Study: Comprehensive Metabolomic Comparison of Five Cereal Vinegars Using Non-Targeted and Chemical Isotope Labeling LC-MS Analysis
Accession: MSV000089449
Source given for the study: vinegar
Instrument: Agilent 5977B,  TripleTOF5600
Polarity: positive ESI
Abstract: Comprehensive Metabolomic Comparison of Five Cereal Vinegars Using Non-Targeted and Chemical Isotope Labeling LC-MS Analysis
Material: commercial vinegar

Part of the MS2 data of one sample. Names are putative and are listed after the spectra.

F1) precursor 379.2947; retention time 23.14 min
main peaks [25-100%] | 379.293 [C22H39N2O3+ (precursor)] 361.286 [C22H37N2O2+ (loss of H2O)] 344.258 [C22H34NO2+ (loss of H2O + NH3)]
other peaks [0-25%] | 362.284 343.247 290.220 273.184 255.170 [C13H23N2O3+] 245.190 [C17H25O+] 227.179 185.095 [C13H13O+] 175.109 [C7H15N2O3+] 175.074 [C11H11O2+] 171.118 [C13H15+] 163.076 [C10H11O2+] 157.098 [C7H13N2O2+] 151.077 [C9H11O2+] 147.080 [C10H11O+] 129.071 [C10H9+] 81.071 [C6H9+] 72.084 67.056
F2) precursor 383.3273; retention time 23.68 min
main peaks [25-100%] | 365.317 [C22H41N2O2+ (loss of H2O)] 348.290 [C22H38NO2+ (loss of H2O + NH3)]
other peaks [0-25%] | 135.116 109.103 72.081 [C4H10N+] 70.070
F3) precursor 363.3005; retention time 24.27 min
main peaks [25-100%] | 363.298 [C22H39N2O2+ (precursor)] 346.272 [C22H36NO2+ (loss of NH3)] 292.226 [C18H30NO2+ (loss of C4H9N)] 275.201 [C18H27O2+ (loss of C4H12N2)]
other peaks [0-25%] | 257.186 247.205 [C17H27O+] 229.194 [C17H25+] 178.088 [C10H12NO2+] 175.112 [C12H15O+] 165.091 [C10H13O2+] 163.075 [C10H11O2+] 151.075 [C9H11O2+] 149.094 135.080 [C9H11O+] 131.084 123.080 [C8H11O+] 105.070 [C8H9+] 91.056 79.054 [C6H7+] 72.082 69.072 55.057
F4) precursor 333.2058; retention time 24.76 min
main peaks [25-100%] | 315.197 [C20H27O3+ (loss of H2O)] 287.197 269.192 [C19H25O+ (loss of CH2O2 + H2O)]
other peaks [0-25%] | 287.165 [C18H23O3+ (loss of C2H6O)] 213.135 213.123 171.079 141.065 137.057 81.070 [C6H9+] 79.057
F5) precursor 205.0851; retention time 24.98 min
main peaks [25-100%] | 149.024 [C8H5O3+ (loss of C4H8)] 87.044 [C4H7O2+]
other peaks [0-25%] | 145.927 121.030 95.085 93.034 [C6H5O+] 84.961 77.039 [C6H5+] 71.955 67.056 65.041 56.968

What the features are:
F1 (379.2947): Likely formula C22H38N2O3 ([M+H]+, ion C22H39N2O3+).
F2 (383.3273): Likely formula C22H42N2O3 ([M+H]+, ion C22H43N2O3+).
F3 (363.3005): Ion formula C22H39N2O2+; adduct and structure open.
F4 (333.2058): Likely formula C20H28O4 ([M+H]+, ion C20H29O4+).
Possible structures for C20H28O4 [M+H]+ (probability): Marrubiin, CC1CC2OC(=O)C3(C)CCCC(C)(C23)C1(O)CCc1ccoc1: 0.32; something else: 0.68
F5 (205.0851): Ion formula C12H13O3+; adduct and structure open.
Possible structures for C12H14O4 [M+H-H2O]+ (probability): Monobutyl phthalate, CCCCOC(=O)c1ccccc1C(=O)O: 0.07; Diethyl phthalate, CCOC(=O)c1ccccc1C(=O)OCC: 0.04; something else: 0.89
